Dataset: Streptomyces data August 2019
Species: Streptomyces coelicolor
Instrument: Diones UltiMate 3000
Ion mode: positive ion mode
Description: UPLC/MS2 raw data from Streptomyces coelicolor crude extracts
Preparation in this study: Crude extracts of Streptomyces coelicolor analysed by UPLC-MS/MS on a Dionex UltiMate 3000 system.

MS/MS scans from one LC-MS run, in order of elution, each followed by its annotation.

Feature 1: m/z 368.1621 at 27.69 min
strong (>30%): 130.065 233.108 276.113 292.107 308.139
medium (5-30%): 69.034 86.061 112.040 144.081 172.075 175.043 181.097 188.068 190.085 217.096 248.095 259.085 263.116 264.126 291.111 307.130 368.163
C20H22N3O4+; most likely C20H21N3O4 as [M+H]+. No structure assigned.
Annotated peaks: 368.163 precursor; 308.139 C18H18N3O2+; 292.107 C17H14N3O2+; 291.111 C18H15N2O2+; 276.113 C17H14N3O+; 263.116 C17H15N2O+; 259.085 C17H11N2O+; 233.108 C16H13N2+; 217.096 C12H13N2O2+; 190.085 C11H12NO2+; 181.097 C9H13N2O2+; 172.075 C11H10NO+; 144.081 C10H10N+; 130.065 C9H8N+; 112.040 C5H6NO2+; 86.061 C4H8NO+; 69.034 C4H5O+

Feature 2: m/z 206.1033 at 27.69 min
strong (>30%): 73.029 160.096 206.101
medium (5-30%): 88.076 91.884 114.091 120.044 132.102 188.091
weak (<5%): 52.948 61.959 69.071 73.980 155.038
C8H16NO5+; most likely C8H15NO5 as [M+H]+. No structure assigned. Class: Carboxylic acids and derivatives.
Ranked candidates for C8H15NO5 [M+H]+: O=COCCN(CCO)CCOC=O (in silico), p=0.12; none of these, p=0.88
Annotated peaks: 206.101 precursor; 188.091 C8H14NO4+; 160.096 C7H14NO3+; 132.102 C6H14NO2+; 120.044 C7H6NO+; 114.091 C6H12NO+; 88.076 C4H10NO+; 73.029 C3H5O2+; 69.071 C5H9+

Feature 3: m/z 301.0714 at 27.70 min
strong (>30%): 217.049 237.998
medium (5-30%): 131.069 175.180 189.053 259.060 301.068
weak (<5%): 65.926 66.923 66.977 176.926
The ion is C16H13O6+.
Annotated peaks: 301.068 precursor; 259.060 C14H11O5+; 217.049 C12H9O4+; 189.053 C11H9O3+

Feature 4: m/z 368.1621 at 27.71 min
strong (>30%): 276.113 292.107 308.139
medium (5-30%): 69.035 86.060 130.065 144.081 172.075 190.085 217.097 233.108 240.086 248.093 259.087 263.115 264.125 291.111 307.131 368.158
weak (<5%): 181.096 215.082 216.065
C20H22N3O4+; most likely C20H21N3O4 as [M+H]+. No structure assigned.
Annotated peaks: 368.158 precursor; 308.139 C18H18N3O2+; 292.107 C17H14N3O2+; 291.111 C18H15N2O2+; 276.113 C17H14N3O+; 264.125 C14H18NO4+; 259.087 C17H11N2O+; 248.093 C13H14NO4+; 233.108 C16H13N2+; 217.097 C12H13N2O2+; 216.065 C12H10NO3+; 215.082 C12H11N2O2+; 190.085 C11H12NO2+; 181.096 C9H13N2O2+; 172.075 C11H10NO+; 144.081 C10H10N+; 130.065 C9H8N+; 86.060 C4H8NO+; 69.035 C4H5O+

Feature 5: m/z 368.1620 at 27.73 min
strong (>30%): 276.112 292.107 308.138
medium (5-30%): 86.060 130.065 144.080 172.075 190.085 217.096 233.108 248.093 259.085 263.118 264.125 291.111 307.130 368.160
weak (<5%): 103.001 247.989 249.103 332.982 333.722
C20H22N3O4+; most likely C20H21N3O4 as [M+H]+. No structure assigned.
Annotated peaks: 368.160 precursor; 308.138 C18H18N3O2+; 292.107 C17H14N3O2+; 291.111 C18H15N2O2+; 276.112 C17H14N3O+; 264.125 C14H18NO4+; 263.118 C17H15N2O+; 259.085 C17H11N2O+; 249.103 C16H13N2O+; 248.093 C13H14NO4+; 233.108 C16H13N2+; 217.096 C12H13N2O2+; 190.085 C11H12NO2+; 172.075 C11H10NO+; 144.080 C10H10N+; 130.065 C9H8N+; 103.001 C3H3O4+; 86.060 C4H8NO+

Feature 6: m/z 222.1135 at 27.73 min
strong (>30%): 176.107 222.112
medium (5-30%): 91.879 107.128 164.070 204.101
C12H16NO3+; most likely C12H15NO3 as [M+H]+. No structure assigned.
Annotated peaks: 222.112 precursor; 204.101 C12H14NO2+; 176.107 C11H14NO+; 164.070 C9H10NO2+

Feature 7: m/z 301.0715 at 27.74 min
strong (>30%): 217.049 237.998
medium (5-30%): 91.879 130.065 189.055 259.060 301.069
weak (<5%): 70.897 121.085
The ion is C16H13O6+.
Annotated peaks: 301.069 precursor; 259.060 C14H11O5+; 217.049 C12H9O4+; 189.055 C11H9O3+

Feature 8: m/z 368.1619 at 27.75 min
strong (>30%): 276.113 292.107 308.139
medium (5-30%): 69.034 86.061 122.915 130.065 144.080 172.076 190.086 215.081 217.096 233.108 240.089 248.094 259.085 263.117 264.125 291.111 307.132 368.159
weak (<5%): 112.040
C20H22N3O4+; most likely C20H21N3O4 as [M+H]+. No structure assigned.
Annotated peaks: 368.159 precursor; 308.139 C18H18N3O2+; 292.107 C17H14N3O2+; 291.111 C18H15N2O2+; 276.113 C17H14N3O+; 264.125 C14H18NO4+; 263.117 C17H15N2O+; 259.085 C17H11N2O+; 233.108 C16H13N2+; 217.096 C12H13N2O2+; 215.081 C12H11N2O2+; 190.086 C11H12NO2+; 172.076 C11H10NO+; 144.080 C10H10N+; 130.065 C9H8N+; 112.040 C5H6NO2+; 86.061 C4H8NO+; 69.034 C4H5O+

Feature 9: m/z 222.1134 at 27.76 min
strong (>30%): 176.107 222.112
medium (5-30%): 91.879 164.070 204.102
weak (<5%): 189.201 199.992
C12H16NO3+; most likely C12H15NO3 as [M+H]+. No structure assigned.
Annotated peaks: 222.112 precursor; 204.102 C12H14NO2+; 176.107 C11H14NO+; 164.070 C9H10NO2+

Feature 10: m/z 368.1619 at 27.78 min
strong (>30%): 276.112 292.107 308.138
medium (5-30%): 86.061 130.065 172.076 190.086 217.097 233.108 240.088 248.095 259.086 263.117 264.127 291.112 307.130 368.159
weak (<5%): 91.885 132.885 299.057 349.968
C20H22N3O4+; most likely C20H21N3O4 as [M+H]+. No structure assigned.
Annotated peaks: 368.159 precursor; 308.138 C18H18N3O2+; 292.107 C17H14N3O2+; 291.112 C18H15N2O2+; 276.112 C17H14N3O+; 263.117 C17H15N2O+; 259.086 C17H11N2O+; 233.108 C16H13N2+; 217.097 C12H13N2O2+; 190.086 C11H12NO2+; 172.076 C11H10NO+; 130.065 C9H8N+; 86.061 C4H8NO+

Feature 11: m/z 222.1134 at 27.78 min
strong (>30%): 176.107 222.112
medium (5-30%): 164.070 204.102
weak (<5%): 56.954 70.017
C12H16NO3+; most likely C12H15NO3 as [M+H]+. No structure assigned.
Annotated peaks: 222.112 precursor; 204.102 C12H14NO2+; 176.107 C11H14NO+; 164.070 C9H10NO2+

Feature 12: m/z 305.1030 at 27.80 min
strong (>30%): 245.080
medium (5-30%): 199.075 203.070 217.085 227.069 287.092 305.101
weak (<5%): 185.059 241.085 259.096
C16H17O6+; most likely C16H16O6 as [M+H]+. No structure assigned.
Ranked candidates for C16H16O6 [M+H]+: CC1(O)OC(CC(=O)O)CC2=Cc3cccc(O)c3C(=O)C21, p=0.10; none of these, p=0.90
Annotated peaks: 305.101 precursor; 287.092 C16H15O5+; 259.096 C15H15O4+; 245.080 C14H13O4+; 227.069 C14H11O3+; 217.085 C13H13O3+; 203.070 C12H11O3+; 199.075 C13H11O2+; 185.059 C12H9O2+

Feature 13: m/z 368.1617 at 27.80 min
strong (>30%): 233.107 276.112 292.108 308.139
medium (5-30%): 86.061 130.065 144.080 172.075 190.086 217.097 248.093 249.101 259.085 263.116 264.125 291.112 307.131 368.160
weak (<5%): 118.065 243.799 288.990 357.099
C20H22N3O4+; most likely C20H21N3O4 as [M+H]+. No structure assigned.
Annotated peaks: 368.160 precursor; 308.139 C18H18N3O2+; 292.108 C17H14N3O2+; 291.112 C18H15N2O2+; 276.112 C17H14N3O+; 263.116 C17H15N2O+; 259.085 C17H11N2O+; 249.101 C16H13N2O+; 248.093 C13H14NO4+; 233.107 C16H13N2+; 217.097 C12H13N2O2+; 190.086 C11H12NO2+; 172.075 C11H10NO+; 144.080 C10H10N+; 130.065 C9H8N+; 86.061 C4H8NO+

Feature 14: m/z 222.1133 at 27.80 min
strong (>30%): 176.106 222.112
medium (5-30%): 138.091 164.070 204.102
C12H16NO3+; most likely C12H15NO3 as [M+H]+. No structure assigned.
Annotated peaks: 222.112 precursor; 204.102 C12H14NO2+; 176.106 C11H14NO+; 164.070 C9H10NO2+; 138.091 C8H12NO+

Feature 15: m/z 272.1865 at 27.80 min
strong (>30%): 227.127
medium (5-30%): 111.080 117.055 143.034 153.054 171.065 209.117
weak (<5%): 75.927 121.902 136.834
The ion is C14H26NO4+.
Annotated peaks: 227.127 C12H19O4+; 209.117 C12H17O3+; 171.065 C8H11O4+; 143.034 C6H7O4+; 117.055 C5H9O3+; 111.080 C7H11O+

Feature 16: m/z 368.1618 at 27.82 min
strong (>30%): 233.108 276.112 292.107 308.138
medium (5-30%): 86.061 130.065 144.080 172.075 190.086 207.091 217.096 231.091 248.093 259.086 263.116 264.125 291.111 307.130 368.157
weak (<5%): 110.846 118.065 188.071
C20H22N3O4+; most likely C20H21N3O4 as [M+H]+. No structure assigned.
Annotated peaks: 368.157 precursor; 308.138 C18H18N3O2+; 292.107 C17H14N3O2+; 291.111 C18H15N2O2+; 276.112 C17H14N3O+; 263.116 C17H15N2O+; 259.086 C17H11N2O+; 248.093 C13H14NO4+; 233.108 C16H13N2+; 231.091 C16H11N2+; 217.096 C12H13N2O2+; 207.091 C14H11N2+; 190.086 C11H12NO2+; 188.071 C11H10NO2+; 172.075 C11H10NO+; 144.080 C10H10N+; 130.065 C9H8N+; 118.065 C8H8N+; 86.061 C4H8NO+

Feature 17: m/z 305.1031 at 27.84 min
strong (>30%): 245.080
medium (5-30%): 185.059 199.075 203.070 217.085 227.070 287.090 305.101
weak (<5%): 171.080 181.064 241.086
C16H17O6+; most likely C16H16O6 as [M+H]+. No structure assigned.
Ranked candidates for C16H16O6 [M+H]+: CC1(O)OC(CC(=O)O)CC2=Cc3cccc(O)c3C(=O)C21, p=0.10; none of these, p=0.90
Annotated peaks: 305.101 precursor; 287.090 C16H15O5+; 245.080 C14H13O4+; 241.086 C15H13O3+; 227.070 C14H11O3+; 217.085 C13H13O3+; 203.070 C12H11O3+; 199.075 C13H11O2+; 185.059 C12H9O2+

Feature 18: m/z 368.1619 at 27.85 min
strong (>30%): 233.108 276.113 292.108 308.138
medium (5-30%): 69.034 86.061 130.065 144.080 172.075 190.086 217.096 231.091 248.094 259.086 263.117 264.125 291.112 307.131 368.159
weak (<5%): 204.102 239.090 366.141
C20H22N3O4+; most likely C20H21N3O4 as [M+H]+. No structure assigned.
Annotated peaks: 368.159 precursor; 308.138 C18H18N3O2+; 292.108 C17H14N3O2+; 291.112 C18H15N2O2+; 276.113 C17H14N3O+; 263.117 C17H15N2O+; 259.086 C17H11N2O+; 233.108 C16H13N2+; 231.091 C16H11N2+; 217.096 C12H13N2O2+; 190.086 C11H12NO2+; 172.075 C11H10NO+; 144.080 C10H10N+; 130.065 C9H8N+; 86.061 C4H8NO+; 69.034 C4H5O+

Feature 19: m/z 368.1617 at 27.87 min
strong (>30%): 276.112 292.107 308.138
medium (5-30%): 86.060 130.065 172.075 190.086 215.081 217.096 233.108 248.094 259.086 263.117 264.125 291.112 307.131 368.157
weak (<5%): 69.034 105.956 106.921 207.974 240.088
C20H22N3O4+; most likely C20H21N3O4 as [M+H]+. No structure assigned.
Annotated peaks: 368.157 precursor; 308.138 C18H18N3O2+; 292.107 C17H14N3O2+; 291.112 C18H15N2O2+; 276.112 C17H14N3O+; 263.117 C17H15N2O+; 259.086 C17H11N2O+; 233.108 C16H13N2+; 217.096 C12H13N2O2+; 215.081 C12H11N2O2+; 190.086 C11H12NO2+; 172.075 C11H10NO+; 130.065 C9H8N+; 86.060 C4H8NO+; 69.034 C4H5O+

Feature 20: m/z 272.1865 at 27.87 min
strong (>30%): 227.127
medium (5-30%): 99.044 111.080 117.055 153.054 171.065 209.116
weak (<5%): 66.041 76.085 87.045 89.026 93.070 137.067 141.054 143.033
The ion is C14H26NO4+.
Annotated peaks: 227.127 C12H19O4+; 209.116 C12H17O3+; 171.065 C8H11O4+; 143.033 C6H7O4+; 141.054 C7H9O3+; 117.055 C5H9O3+; 111.080 C7H11O+; 99.044 C5H7O2+; 93.070 C7H9+

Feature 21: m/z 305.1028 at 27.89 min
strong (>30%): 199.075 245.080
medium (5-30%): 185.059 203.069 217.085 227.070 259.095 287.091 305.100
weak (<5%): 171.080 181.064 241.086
C16H17O6+; most likely C16H16O6 as [M+H]+. No structure assigned.
Ranked candidates for C16H16O6 [M+H]+: CC1(O)OC(CC(=O)O)CC2=Cc3cccc(O)c3C(=O)C21, p=0.10; none of these, p=0.90
Annotated peaks: 305.100 precursor; 287.091 C16H15O5+; 259.095 C15H15O4+; 245.080 C14H13O4+; 241.086 C15H13O3+; 227.070 C14H11O3+; 217.085 C13H13O3+; 203.069 C12H11O3+; 199.075 C13H11O2+; 185.059 C12H9O2+; 181.064 C13H9O+

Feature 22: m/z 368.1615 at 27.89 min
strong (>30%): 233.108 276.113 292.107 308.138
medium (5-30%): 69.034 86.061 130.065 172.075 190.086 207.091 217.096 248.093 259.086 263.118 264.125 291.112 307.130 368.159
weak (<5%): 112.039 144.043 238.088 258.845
C20H22N3O4+; most likely C20H21N3O4 as [M+H]+. No structure assigned.
Annotated peaks: 368.159 precursor; 308.138 C18H18N3O2+; 292.107 C17H14N3O2+; 291.112 C18H15N2O2+; 276.113 C17H14N3O+; 263.118 C17H15N2O+; 259.086 C17H11N2O+; 248.093 C13H14NO4+; 233.108 C16H13N2+; 217.096 C12H13N2O2+; 207.091 C14H11N2+; 190.086 C11H12NO2+; 172.075 C11H10NO+; 130.065 C9H8N+; 86.061 C4H8NO+; 69.034 C4H5O+

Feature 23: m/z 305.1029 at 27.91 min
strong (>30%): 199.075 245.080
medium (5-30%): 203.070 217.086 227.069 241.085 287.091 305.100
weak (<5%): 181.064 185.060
C16H17O6+; most likely C16H16O6 as [M+H]+. No structure assigned.
Ranked candidates for C16H16O6 [M+H]+: CC1(O)OC(CC(=O)O)CC2=Cc3cccc(O)c3C(=O)C21, p=0.10; none of these, p=0.90
Annotated peaks: 305.100 precursor; 287.091 C16H15O5+; 245.080 C14H13O4+; 241.085 C15H13O3+; 227.069 C14H11O3+; 217.086 C13H13O3+; 203.070 C12H11O3+; 199.075 C13H11O2+; 185.060 C12H9O2+; 181.064 C13H9O+

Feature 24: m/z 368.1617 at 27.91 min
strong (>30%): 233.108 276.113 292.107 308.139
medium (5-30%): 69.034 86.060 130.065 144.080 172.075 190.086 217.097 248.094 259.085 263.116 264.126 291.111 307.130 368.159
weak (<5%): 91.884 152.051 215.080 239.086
C20H22N3O4+; most likely C20H21N3O4 as [M+H]+. No structure assigned.
Annotated peaks: 368.159 precursor; 308.139 C18H18N3O2+; 292.107 C17H14N3O2+; 291.111 C18H15N2O2+; 276.113 C17H14N3O+; 263.116 C17H15N2O+; 259.085 C17H11N2O+; 233.108 C16H13N2+; 217.097 C12H13N2O2+; 215.080 C12H11N2O2+; 190.086 C11H12NO2+; 172.075 C11H10NO+; 152.051 C11H6N+; 144.080 C10H10N+; 130.065 C9H8N+; 86.060 C4H8NO+; 69.034 C4H5O+

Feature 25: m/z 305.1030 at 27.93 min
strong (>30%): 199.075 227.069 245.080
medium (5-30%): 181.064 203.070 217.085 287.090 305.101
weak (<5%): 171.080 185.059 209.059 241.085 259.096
C16H17O6+; most likely C16H16O6 as [M+H]+. No structure assigned.
Ranked candidates for C16H16O6 [M+H]+: CC1(O)OC(CC(=O)O)CC2=Cc3cccc(O)c3C(=O)C21, p=0.10; none of these, p=0.90
Annotated peaks: 305.101 precursor; 287.090 C16H15O5+; 259.096 C15H15O4+; 245.080 C14H13O4+; 241.085 C15H13O3+; 227.069 C14H11O3+; 217.085 C13H13O3+; 203.070 C12H11O3+; 199.075 C13H11O2+; 185.059 C12H9O2+; 181.064 C13H9O+
